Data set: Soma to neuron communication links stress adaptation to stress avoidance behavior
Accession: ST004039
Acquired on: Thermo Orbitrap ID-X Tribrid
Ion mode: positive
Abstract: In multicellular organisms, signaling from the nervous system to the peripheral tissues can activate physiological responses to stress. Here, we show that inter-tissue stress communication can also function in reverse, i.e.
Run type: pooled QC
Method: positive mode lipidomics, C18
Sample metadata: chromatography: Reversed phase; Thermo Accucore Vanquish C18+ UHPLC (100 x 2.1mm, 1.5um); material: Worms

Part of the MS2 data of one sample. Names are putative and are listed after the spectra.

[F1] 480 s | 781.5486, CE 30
strong (>30%): 184.0728 [C5H15NO4P+]
medium (5-30%): 170.8322 185.0764 186.0774 222.0447
[F2] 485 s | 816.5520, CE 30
strong (>30%): 184.0731 [C5H15NO4P+]
weak (<5%): 86.0962 [C5H12N+] 124.9996
[F3] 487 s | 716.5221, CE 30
strong (>30%): 184.0732 [C5H15NO4P+]
weak (<5%): 86.0963
[F4] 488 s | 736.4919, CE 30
strong (>30%): 311.2578 [C19H35O3+] 595.4717 [C39H63O4+]
medium (5-30%): 79.0540 [C6H7+] 81.0700 [C6H9+] 83.0850 [C6H11+] 93.0698 [C7H9+] 95.0856 [C7H11+] 105.0692 [C8H9+] 107.0850 [C8H11+] 109.1019 [C8H13+] 119.0851 [C9H11+] 121.1009 [C9H13+] 123.1169 [C9H15+] 131.0852 [C10H11+] 134.9586 135.1168 [C10H15+] 145.1014 [C11H13+] 184.0726 [C5H15NO4P+] 201.1628 [C15H21+] 237.2219 280.2645 596.4771
[F5] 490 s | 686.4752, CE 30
strong (>30%): 545.4554 [C35H61O4+]
medium (5-30%): 95.0853 [C7H11+] 109.1014 [C8H13+] 131.0478 211.2045 [C14H27O+] 431.3873 [C29H51O2+] 471.8399 542.0327 546.4545

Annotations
F1 (781.5486): The ion is C43H78N2O8P+. This ion alone may not settle the call.
F2 (816.5520): Ion formula probably C47H79NO8P+.
F3 (716.5221): C39H75NO8P+; most likely C39H74NO8P as [M+H]+. No structure assigned. Class: Glycerophospholipids.
F4 (736.4919): The ion is C41H71NO8P+. Class: Glycerophospholipids.
F5 (686.4752): Lipid: PE 32:3 (C37H68NO8P, [M+H]+). Only the total of carbons and double bonds is known.
